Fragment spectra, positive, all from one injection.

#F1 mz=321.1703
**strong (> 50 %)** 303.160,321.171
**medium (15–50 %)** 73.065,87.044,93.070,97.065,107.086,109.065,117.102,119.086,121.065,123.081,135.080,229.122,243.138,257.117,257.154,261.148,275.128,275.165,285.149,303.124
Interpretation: The ion is C18H25O5+. RT 5.0 min.
Peaks:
  m/z 73.065 C4H9O+
  m/z 87.044 C4H7O2+
  m/z 93.070 C7H9+
  m/z 97.065 C6H9O+
  m/z 107.086 C8H11+
  m/z 109.065 C7H9O+
  m/z 119.086 C9H11+
  m/z 121.065 C8H9O+
  m/z 135.080 C9H11O+
  m/z 229.122 C15H17O2+ (C3H8O3 lost)
  m/z 243.138 C16H19O2+ (C2H6O3 lost)
  m/z 257.117 C16H17O3+ (C2H8O2 lost)
  m/z 257.154 C17H21O2+ (CH2O2 + H2O lost)
  m/z 261.148 C16H21O3+ (C2H4O2 lost)
  m/z 275.128 C16H19O4+ (C2H6O lost)
  m/z 275.165 C17H23O3+ (CH2O2 lost)
  m/z 285.149 C18H21O3+ (2 H2O lost)
  m/z 303.160 C18H23O4+ (H2O lost)
  m/z 321.171 C18H25O5+ precursor

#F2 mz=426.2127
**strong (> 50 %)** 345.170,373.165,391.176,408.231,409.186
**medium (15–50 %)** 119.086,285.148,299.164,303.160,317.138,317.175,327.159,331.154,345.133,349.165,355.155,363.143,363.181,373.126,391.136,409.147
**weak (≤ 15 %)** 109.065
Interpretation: C21H32NO8+; most likely C21H28O8 as [M+NH4]+. No structure assigned. RT 5.0 min.
Peaks:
  m/z 109.065 C7H9O+
  m/z 119.086 C9H11+
  m/z 285.148 C18H21O3+
  m/z 299.164 C19H23O3+
  m/z 303.160 C18H23O4+
  m/z 317.138 C18H21O5+
  m/z 317.175 C19H25O4+
  m/z 327.159 C20H23O4+ (CH9NO4 lost)
  m/z 331.154 C19H23O5+ (C2H9NO3 lost)
  m/z 345.133 C19H21O6+ (C2H11NO2 lost)
  m/z 345.170 C20H25O5+ (CH7NO3 lost)
  m/z 349.165 C19H25O6+ (C2H7NO2 lost)
  m/z 355.155 C21H23O5+ (H9NO3 lost)
  m/z 363.143 C19H23O7+ (C2H9NO lost)
  m/z 363.181 C20H27O6+ (CH5NO2 lost)
  m/z 373.165 C21H25O6+ (2 H2O + NH3 lost)
  m/z 391.176 C21H27O7+ (H2O + NH3 lost)
  m/z 409.186 C21H29O8+ (NH3 lost)

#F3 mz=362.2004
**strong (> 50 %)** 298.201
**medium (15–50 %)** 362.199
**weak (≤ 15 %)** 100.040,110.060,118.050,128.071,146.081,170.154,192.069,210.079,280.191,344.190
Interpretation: Formula C17H31NO5S ([M+H]+), rings plus double bonds: 3. No structure assigned. RT 5.0 min.
Peaks:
  m/z 100.040 C4H6NO2+
  m/z 110.060 C6H8NO+
  m/z 118.050 C4H8NO3+
  m/z 192.069 C7H14NO3S+
  m/z 210.079 C7H16NO4S+
  m/z 280.191 C16H26NO3+ (CH6O2S lost)
  m/z 298.201 C16H28NO4+ (CH4OS lost)
  m/z 344.190 C17H30NO4S+ (H2O lost)
  m/z 362.199 C17H32NO5S+ precursor

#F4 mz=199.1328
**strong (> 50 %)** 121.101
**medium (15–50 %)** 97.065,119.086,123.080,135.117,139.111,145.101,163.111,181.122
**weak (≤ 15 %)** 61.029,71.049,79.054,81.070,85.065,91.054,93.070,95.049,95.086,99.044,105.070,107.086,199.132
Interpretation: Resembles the [M+H-H2O]+ spectrum of a known compound (CC(C)(O)C1CC=C(CCO)C(O)C1, m/z 183.1380); the precursor differs by +O. (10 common, 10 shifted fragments) Ion formula C11H19O3+. The link is tentative. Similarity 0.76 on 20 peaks. RT 5.1 min.
Peaks:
  m/z 61.029 C2H5O2+
  m/z 71.049 C4H7O+
  m/z 79.054 C6H7+
  m/z 81.070 C6H9+
  m/z 85.065 C5H9O+
  m/z 91.054 C7H7+
  m/z 93.070 C7H9+
  m/z 95.049 C6H7O+
  m/z 95.086 C7H11+
  m/z 97.065 C6H9O+
  m/z 99.044 C5H7O2+
  m/z 105.070 C8H9+ (C3H10O3 lost)
  m/z 107.086 C8H11+ (C3H8O3 lost)
  m/z 119.086 C9H11+ (C2H8O3 lost)
  m/z 135.117 C10H15+ (CH2O2 + H2O lost)
  m/z 139.111 C9H15O+ (C2H4O2 lost)
  m/z 163.111 C11H15O+ (2 H2O lost)
  m/z 181.122 C11H17O2+ (H2O lost)
  m/z 199.132 C11H19O3+ precursor

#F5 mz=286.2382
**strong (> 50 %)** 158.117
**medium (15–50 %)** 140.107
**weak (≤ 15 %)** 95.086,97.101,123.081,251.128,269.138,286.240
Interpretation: C16H32NO3+; most likely C16H31NO3 as [M+H]+. No structure assigned. RT 5.1 min.
Peaks:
  m/z 95.086 C7H11+
  m/z 97.101 C7H13+
  m/z 140.107 C8H14NO+
  m/z 158.117 C8H16NO2+
  m/z 286.240 C16H32NO3+ precursor

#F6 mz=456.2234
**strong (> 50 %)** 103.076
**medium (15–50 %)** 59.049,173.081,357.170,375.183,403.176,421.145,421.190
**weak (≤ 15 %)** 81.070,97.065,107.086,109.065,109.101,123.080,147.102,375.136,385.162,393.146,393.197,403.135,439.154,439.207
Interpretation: The ion is C22H34NO9+. Another ion of the same compound would help confirm this. RT 5.1 min.
Peaks:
  m/z 59.049 C3H7O+
  m/z 81.070 C6H9+
  m/z 97.065 C6H9O+
  m/z 103.076 C5H11O2+
  m/z 107.086 C8H11+
  m/z 109.065 C7H9O+
  m/z 109.101 C8H13+
  m/z 147.102 C7H15O3+
  m/z 173.081 C8H13O4+
  m/z 357.170 C21H25O5+ (CH9NO4 lost)
  m/z 403.176 C22H27O7+ (2 H2O + NH3 lost)

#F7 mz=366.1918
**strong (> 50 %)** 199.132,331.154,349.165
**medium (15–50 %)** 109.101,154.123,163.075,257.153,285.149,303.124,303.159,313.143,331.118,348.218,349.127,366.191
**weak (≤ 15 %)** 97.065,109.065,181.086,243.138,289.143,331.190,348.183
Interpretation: The ion is C19H28NO6+. RT 5.1 min.
Peaks:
  m/z 97.065 C6H9O+
  m/z 109.065 C7H9O+
  m/z 109.101 C8H13+
  m/z 154.123 C9H16NO+
  m/z 163.075 C10H11O2+
  m/z 181.086 C10H13O3+
  m/z 199.132 C11H19O3+
  m/z 243.138 C16H19O2+
  m/z 257.153 C17H21O2+
  m/z 285.149 C18H21O3+ (CH7NO3 lost)
  m/z 289.143 C17H21O4+ (C2H7NO2 lost)
  m/z 303.124 C17H19O5+ (C2H9NO lost)
  m/z 303.159 C18H23O4+ (CH5NO2 lost)
  m/z 313.143 C19H21O4+ (2 H2O + NH3 lost)
  m/z 331.154 C19H23O5+ (H2O + NH3 lost)
  m/z 349.165 C19H25O6+ (NH3 lost)
  m/z 366.191 C19H28NO6+ precursor

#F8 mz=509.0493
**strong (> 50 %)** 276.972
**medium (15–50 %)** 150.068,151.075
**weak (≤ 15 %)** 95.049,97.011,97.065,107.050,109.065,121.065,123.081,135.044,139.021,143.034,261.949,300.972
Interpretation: No annotation. RT 5.1 min.

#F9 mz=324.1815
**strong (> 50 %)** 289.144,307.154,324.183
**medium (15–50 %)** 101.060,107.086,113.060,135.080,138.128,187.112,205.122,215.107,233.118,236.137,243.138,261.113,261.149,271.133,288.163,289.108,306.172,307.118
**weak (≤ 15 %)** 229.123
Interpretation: Unknown. RT 5.2 min.

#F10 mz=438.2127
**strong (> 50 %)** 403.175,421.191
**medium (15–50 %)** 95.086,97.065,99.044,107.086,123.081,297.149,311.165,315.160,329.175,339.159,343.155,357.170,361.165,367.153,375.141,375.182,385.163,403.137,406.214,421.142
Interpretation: C22H32NO8+; most likely C22H28O8 as [M+NH4]+. No structure assigned. RT 5.2 min.
Peaks:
  m/z 95.086 C7H11+
  m/z 97.065 C6H9O+
  m/z 99.044 C5H7O2+
  m/z 107.086 C8H11+
  m/z 297.149 C19H21O3+
  m/z 311.165 C20H23O3+
  m/z 315.160 C19H23O4+
  m/z 329.175 C20H25O4+
  m/z 339.159 C21H23O4+ (CH9NO4 lost)
  m/z 343.155 C20H23O5+ (C2H9NO3 lost)
  m/z 357.170 C21H25O5+ (CH7NO3 lost)
  m/z 361.165 C20H25O6+ (C2H7NO2 lost)
  m/z 375.182 C21H27O6+ (CH5NO2 lost)
  m/z 385.163 C22H25O6+ (2 H2O + NH3 lost)
  m/z 403.175 C22H27O7+ (H2O + NH3 lost)

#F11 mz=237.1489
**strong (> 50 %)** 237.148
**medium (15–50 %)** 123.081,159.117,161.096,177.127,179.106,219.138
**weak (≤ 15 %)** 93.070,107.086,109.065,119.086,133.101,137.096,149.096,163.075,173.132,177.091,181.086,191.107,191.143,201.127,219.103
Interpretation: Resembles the [M+H-2H2O]+ spectrum of Dihydroartemisinin (CC1CCC2C(C)C(O)OC3OC4(C)CCC1C32OO4, m/z 249.1485); the precursor differs by -C. 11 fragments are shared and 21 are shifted. That gives C14H21O3+. The link is tentative. RT 5.2 min.
Peaks:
  m/z 93.070 C7H9+
  m/z 107.086 C8H11+
  m/z 109.065 C7H9O+
  m/z 119.086 C9H11+
  m/z 133.101 C10H13+
  m/z 137.096 C9H13O+
  m/z 149.096 C10H13O+ (C4H8O2 lost)
  m/z 159.117 C12H15+ (C2H6O3 lost)
  m/z 161.096 C11H13O+ (C3H8O2 lost)
  m/z 173.132 C13H17+ (CH2O2 + H2O lost)
  m/z 177.127 C12H17O+ (C2H4O2 lost)
  m/z 179.106 C11H15O2+ (C3H6O lost)
  m/z 191.107 C12H15O2+ (C2H6O lost)
  m/z 191.143 C13H19O+ (CH2O2 lost)
  m/z 201.127 C14H17O+ (2 H2O lost)
  m/z 219.138 C14H19O2+ (H2O lost)
  m/z 237.148 C14H21O3+ precursor

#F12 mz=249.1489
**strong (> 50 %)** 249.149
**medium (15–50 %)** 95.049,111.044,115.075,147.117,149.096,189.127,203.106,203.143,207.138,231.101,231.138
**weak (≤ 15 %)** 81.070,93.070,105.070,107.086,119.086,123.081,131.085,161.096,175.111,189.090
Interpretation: The ion is C15H21O3+. RT 5.2 min.
Peaks:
  m/z 81.070 C6H9+
  m/z 93.070 C7H9+
  m/z 95.049 C6H7O+
  m/z 105.070 C8H9+
  m/z 107.086 C8H11+
  m/z 111.044 C6H7O2+
  m/z 115.075 C6H11O2+
  m/z 119.086 C9H11+
  m/z 131.085 C10H11+
  m/z 147.117 C11H15+
  m/z 149.096 C10H13O+
  m/z 161.096 C11H13O+ (C4H8O2 lost)
  m/z 175.111 C12H15O+ (C3H6O2 lost)
  m/z 189.090 C12H13O2+ (C3H8O lost)
  m/z 189.127 C13H17O+ (C2H4O2 lost)
  m/z 203.106 C13H15O2+ (C2H6O lost)
  m/z 203.143 C14H19O+ (CH2O2 lost)
  m/z 207.138 C13H19O2+ (C2H2O lost)
  m/z 231.138 C15H19O2+ (H2O lost)
  m/z 249.149 C15H21O3+ precursor

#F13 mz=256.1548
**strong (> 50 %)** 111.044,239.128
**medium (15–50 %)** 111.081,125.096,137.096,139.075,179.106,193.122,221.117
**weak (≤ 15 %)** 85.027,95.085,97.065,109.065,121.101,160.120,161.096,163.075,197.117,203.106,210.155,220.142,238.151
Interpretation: C13H22NO4+; most likely C13H18O4 as [M+NH4]+. No structure assigned. RT 5.2 min.
Peaks:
  m/z 97.065 C6H9O+
  m/z 109.065 C7H9O+
  m/z 111.044 C6H7O2+
  m/z 111.081 C7H11O+
  m/z 125.096 C8H13O+
  m/z 137.096 C9H13O+
  m/z 139.075 C8H11O2+
  m/z 161.096 C11H13O+ (C2H9NO3 lost)
  m/z 163.075 C10H11O2+ (C3H11NO2 lost)
  m/z 179.106 C11H15O2+ (C2H7NO2 lost)
  m/z 193.122 C12H17O2+ (CH5NO2 lost)
  m/z 197.117 C11H17O3+ (C2H5NO lost)
  m/z 203.106 C13H15O2+ (2 H2O + NH3 lost)
  m/z 221.117 C13H17O3+ (H2O + NH3 lost)
  m/z 239.128 C13H19O4+ (NH3 lost)

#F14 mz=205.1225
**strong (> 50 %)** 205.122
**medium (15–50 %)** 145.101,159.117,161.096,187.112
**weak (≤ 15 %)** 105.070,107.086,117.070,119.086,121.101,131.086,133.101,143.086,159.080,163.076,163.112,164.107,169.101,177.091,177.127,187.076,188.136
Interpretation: The ion is C13H17O2+. RT 5.3 min.
Peaks:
  m/z 105.070 C8H9+
  m/z 107.086 C8H11+ (C5H6O2 lost)
  m/z 117.070 C9H9+ (C4H8O2 lost)
  m/z 119.086 C9H11+ (C4H6O2 lost)
  m/z 131.086 C10H11+ (C3H6O2 lost)
  m/z 133.101 C10H13+ (C3H4O2 lost)
  m/z 143.086 C11H11+ (C2H6O2 lost)
  m/z 145.101 C11H13+ (C2H4O2 lost)
  m/z 159.080 C11H11O+ (C2H6O lost)
  m/z 159.117 C12H15+ (CH2O2 lost)
  m/z 161.096 C11H13O+ (C2H4O lost)
  m/z 163.076 C10H11O2+ (C3H6 lost)
  m/z 163.112 C11H15O+ (C2H2O lost)
  m/z 169.101 C13H13+ (2 H2O lost)
  m/z 177.091 C11H13O2+ (C2H4 lost)
  m/z 177.127 C12H17O+ (CO lost)
  m/z 187.112 C13H15O+ (H2O lost)
  m/z 205.122 C13H17O2+ precursor

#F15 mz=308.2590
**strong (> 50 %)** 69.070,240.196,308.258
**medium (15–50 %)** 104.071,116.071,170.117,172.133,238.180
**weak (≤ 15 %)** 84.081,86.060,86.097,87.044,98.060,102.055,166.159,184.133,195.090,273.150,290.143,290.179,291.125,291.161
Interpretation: The ion is C19H34NO2+. RT 5.3 min.
Peaks:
  m/z 69.070 C5H9+
  m/z 86.060 C4H8NO+
  m/z 86.097 C5H12N+
  m/z 87.044 C4H7O2+
  m/z 98.060 C5H8NO+
  m/z 102.055 C4H8NO2+
  m/z 104.071 C4H10NO2+
  m/z 116.071 C5H10NO2+
  m/z 170.117 C9H16NO2+
  m/z 172.133 C9H18NO2+
  m/z 184.133 C10H18NO2+
  m/z 238.180 C14H24NO2+ (C5H10 lost)
  m/z 240.196 C14H26NO2+ (C5H8 lost)
  m/z 308.258 C19H34NO2+ precursor

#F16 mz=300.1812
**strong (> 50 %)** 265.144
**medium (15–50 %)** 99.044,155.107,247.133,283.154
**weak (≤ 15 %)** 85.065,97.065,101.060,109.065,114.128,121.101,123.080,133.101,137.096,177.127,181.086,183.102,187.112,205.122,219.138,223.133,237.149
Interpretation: The ion is C15H26NO5+. RT 5.3 min.
Peaks:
  m/z 85.065 C5H9O+
  m/z 97.065 C6H9O+
  m/z 99.044 C5H7O2+
  m/z 101.060 C5H9O2+
  m/z 109.065 C7H9O+
  m/z 133.101 C10H13+
  m/z 137.096 C9H13O+
  m/z 155.107 C9H15O2+
  m/z 177.127 C12H17O+
  m/z 181.086 C10H13O3+
  m/z 183.102 C10H15O3+
  m/z 187.112 C13H15O+
  m/z 205.122 C13H17O2+ (C2H9NO3 lost)
  m/z 219.138 C14H19O2+ (CH7NO3 lost)
  m/z 223.133 C13H19O3+ (C2H7NO2 lost)
  m/z 237.149 C14H21O3+ (CH5NO2 lost)
  m/z 247.133 C15H19O3+ (2 H2O + NH3 lost)
  m/z 265.144 C15H21O4+ (H2O + NH3 lost)
  m/z 283.154 C15H23O5+ (NH3 lost)

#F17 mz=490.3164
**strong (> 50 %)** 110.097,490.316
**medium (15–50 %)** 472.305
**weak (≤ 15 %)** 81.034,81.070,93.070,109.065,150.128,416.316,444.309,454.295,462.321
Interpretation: The ion is C28H44NO6+. RT 5.3 min.
Peaks:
  m/z 110.097 C7H12N+
  m/z 416.316 C26H42NO3+ (C2H2O3 lost)
  m/z 472.305 C28H42NO5+ (H2O lost)
  m/z 490.316 C28H44NO6+ precursor

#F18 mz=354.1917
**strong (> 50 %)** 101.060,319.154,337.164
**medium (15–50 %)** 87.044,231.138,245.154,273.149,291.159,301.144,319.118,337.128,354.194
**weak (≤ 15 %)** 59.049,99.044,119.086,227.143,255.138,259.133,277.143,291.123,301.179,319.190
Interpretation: C18H28NO6+; most likely C18H24O6 as [M+NH4]+. No structure assigned. RT 5.4 min.
Peaks:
  m/z 59.049 C3H7O+
  m/z 87.044 C4H7O2+
  m/z 99.044 C5H7O2+
  m/z 101.060 C5H9O2+
  m/z 119.086 C9H11+
  m/z 227.143 C16H19O+
  m/z 231.138 C15H19O2+
  m/z 245.154 C16H21O2+
  m/z 255.138 C17H19O2+ (CH9NO4 lost)
  m/z 259.133 C16H19O3+ (C2H9NO3 lost)
  m/z 273.149 C17H21O3+ (CH7NO3 lost)
  m/z 277.143 C16H21O4+ (C2H7NO2 lost)
  m/z 291.123 C16H19O5+ (C2H9NO lost)
  m/z 291.159 C17H23O4+ (CH5NO2 lost)
  m/z 301.144 C18H21O4+ (2 H2O + NH3 lost)
  m/z 319.154 C18H23O5+ (H2O + NH3 lost)
  m/z 337.164 C18H25O6+ (NH3 lost)
  m/z 354.194 C18H28NO6+ precursor

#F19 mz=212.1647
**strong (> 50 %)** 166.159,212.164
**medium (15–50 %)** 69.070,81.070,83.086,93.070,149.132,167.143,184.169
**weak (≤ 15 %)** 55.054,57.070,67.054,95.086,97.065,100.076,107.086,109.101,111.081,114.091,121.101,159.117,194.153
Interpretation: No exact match. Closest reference: Dodecanedioic acid, O=C(O)CCCCCCCCCCC(=O)O ([M+H-H2O]+ 213.1485), shifted by -0.9840 (+HN -O). (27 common, 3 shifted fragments) That gives C12H22NO2+. The formula is firmer than the structure. RT 5.4 min.
Peaks:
  m/z 55.054 C4H7+
  m/z 57.070 C4H9+
  m/z 67.054 C5H7+
  m/z 69.070 C5H9+
  m/z 81.070 C6H9+
  m/z 83.086 C6H11+
  m/z 93.070 C7H9+
  m/z 95.086 C7H11+
  m/z 97.065 C6H9O+
  m/z 107.086 C8H11+
  m/z 109.101 C8H13+
  m/z 111.081 C7H11O+
  m/z 114.091 C6H12NO+ (C6H10O lost)
  m/z 149.132 C11H17+ (CH5NO2 lost)
  m/z 159.117 C12H15+ (2 H2O + NH3 lost)
  m/z 166.159 C11H20N+ (CH2O2 lost)
  m/z 167.143 C11H19O+ (CH3NO lost)
  m/z 212.164 C12H22NO2+ precursor

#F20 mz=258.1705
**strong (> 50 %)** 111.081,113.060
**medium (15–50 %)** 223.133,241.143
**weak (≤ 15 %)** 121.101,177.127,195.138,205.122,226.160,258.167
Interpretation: The ion is C13H24NO4+. Likely class: Lactones. RT 5.4 min.
Peaks:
  m/z 111.081 C7H11O+
  m/z 113.060 C6H9O2+
  m/z 177.127 C12H17O+ (CH7NO3 lost)
  m/z 195.138 C12H19O2+ (CH5NO2 lost)
  m/z 205.122 C13H17O2+ (2 H2O + NH3 lost)
  m/z 223.133 C13H19O3+ (H2O + NH3 lost)
  m/z 241.143 C13H21O4+ (NH3 lost)

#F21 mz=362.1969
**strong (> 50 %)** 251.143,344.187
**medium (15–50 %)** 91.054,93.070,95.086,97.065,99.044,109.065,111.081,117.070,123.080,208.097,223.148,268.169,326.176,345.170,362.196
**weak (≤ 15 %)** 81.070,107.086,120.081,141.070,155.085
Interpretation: The ion is C20H28NO5+. RT 5.4 min.
Peaks:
  m/z 81.070 C6H9+
  m/z 91.054 C7H7+
  m/z 93.070 C7H9+
  m/z 95.086 C7H11+
  m/z 97.065 C6H9O+
  m/z 99.044 C5H7O2+
  m/z 107.086 C8H11+
  m/z 109.065 C7H9O+
  m/z 111.081 C7H11O+
  m/z 117.070 C9H9+
  m/z 120.081 C8H10N+
  m/z 141.070 C11H9+
  m/z 155.085 C12H11+
  m/z 208.097 C11H14NO3+
  m/z 223.148 C17H19+
  m/z 251.143 C18H19O+
  m/z 268.169 C18H22NO+ (C2H6O4 lost)
  m/z 326.176 C20H24NO3+ (2 H2O lost)
  m/z 344.187 C20H26NO4+ (H2O lost)
  m/z 345.170 C20H25O5+ (NH3 lost)
  m/z 362.196 C20H28NO5+ precursor

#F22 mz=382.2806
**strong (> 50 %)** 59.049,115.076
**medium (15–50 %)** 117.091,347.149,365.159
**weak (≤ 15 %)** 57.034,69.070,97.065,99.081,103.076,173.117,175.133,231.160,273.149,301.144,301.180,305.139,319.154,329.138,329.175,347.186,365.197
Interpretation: C18H40NO7+; most likely C18H36O7 as [M+NH4]+. No structure assigned. Likely class: Organooxygen compounds. RT 5.4 min.
Peaks:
  m/z 57.034 C3H5O+
  m/z 59.049 C3H7O+
  m/z 97.065 C6H9O+
  m/z 103.076 C5H11O2+
  m/z 115.076 C6H11O2+
  m/z 117.091 C6H13O2+
  m/z 173.117 C9H17O3+
  m/z 175.133 C9H19O3+

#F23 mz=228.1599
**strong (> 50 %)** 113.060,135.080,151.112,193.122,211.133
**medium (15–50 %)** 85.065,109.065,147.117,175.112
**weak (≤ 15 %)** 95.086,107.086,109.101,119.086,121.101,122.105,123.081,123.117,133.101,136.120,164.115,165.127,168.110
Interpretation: The ion is C12H22NO3+. RT 5.4 min.
Peaks:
  m/z 85.065 C5H9O+
  m/z 95.086 C7H11+
  m/z 107.086 C8H11+
  m/z 109.065 C7H9O+
  m/z 109.101 C8H13+
  m/z 113.060 C6H9O2+
  m/z 119.086 C9H11+
  m/z 123.117 C9H15+
  m/z 133.101 C10H13+ (C2H9NO3 lost)
  m/z 135.080 C9H11O+ (C3H11NO2 lost)
  m/z 147.117 C11H15+ (CH7NO3 lost)
  m/z 151.112 C10H15O+ (C2H7NO2 lost)
  m/z 165.127 C11H17O+ (CH5NO2 lost)
  m/z 175.112 C12H15O+ (2 H2O + NH3 lost)
  m/z 193.122 C12H17O2+ (H2O + NH3 lost)
  m/z 211.133 C12H19O3+ (NH3 lost)

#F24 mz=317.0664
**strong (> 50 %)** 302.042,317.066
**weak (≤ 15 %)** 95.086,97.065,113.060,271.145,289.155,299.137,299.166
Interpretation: The ion is C16H13O7+. RT 5.5 min.
Peaks:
  m/z 302.042 C15H10O7+•
  m/z 317.066 C16H13O7+ precursor

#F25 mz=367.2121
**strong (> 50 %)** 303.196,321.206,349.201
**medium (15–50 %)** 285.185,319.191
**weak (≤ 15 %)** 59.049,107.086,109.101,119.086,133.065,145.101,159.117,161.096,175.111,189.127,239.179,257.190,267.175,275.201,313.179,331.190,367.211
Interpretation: C20H31O6+; most likely C20H30O6 as [M+H]+. No structure assigned. RT 5.5 min.
Peaks:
  m/z 59.049 C3H7O+
  m/z 107.086 C8H11+
  m/z 109.101 C8H13+
  m/z 119.086 C9H11+
  m/z 133.065 C9H9O+
  m/z 145.101 C11H13+
  m/z 159.117 C12H15+
  m/z 161.096 C11H13O+
  m/z 175.111 C12H15O+
  m/z 189.127 C13H17O+
  m/z 239.179 C18H23+
  m/z 257.190 C18H25O+
  m/z 267.175 C19H23O+
  m/z 275.201 C18H27O2+ (C2H4O4 lost)
  m/z 285.185 C19H25O2+ (CH6O4 lost)
  m/z 303.196 C19H27O3+ (CH2O2 + H2O lost)
  m/z 313.179 C20H25O3+ (3 H2O lost)
  m/z 319.191 C19H27O4+ (CH4O2 lost)
  m/z 321.206 C19H29O4+ (CH2O2 lost)
  m/z 331.190 C20H27O4+ (2 H2O lost)
  m/z 349.201 C20H29O5+ (H2O lost)
  m/z 367.211 C20H31O6+ precursor

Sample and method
Source given for the study: environmental samples
Instrument: Q Exactive
Study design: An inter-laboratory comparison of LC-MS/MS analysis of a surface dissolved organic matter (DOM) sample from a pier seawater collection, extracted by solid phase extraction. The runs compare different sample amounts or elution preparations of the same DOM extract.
Sample metadata: extract: solid phase extraction (PPL); material: surface seawater dissolved organic matter; setting: pier surface seawater; method: positive mode, MS2 DDA, Q Exactive
Data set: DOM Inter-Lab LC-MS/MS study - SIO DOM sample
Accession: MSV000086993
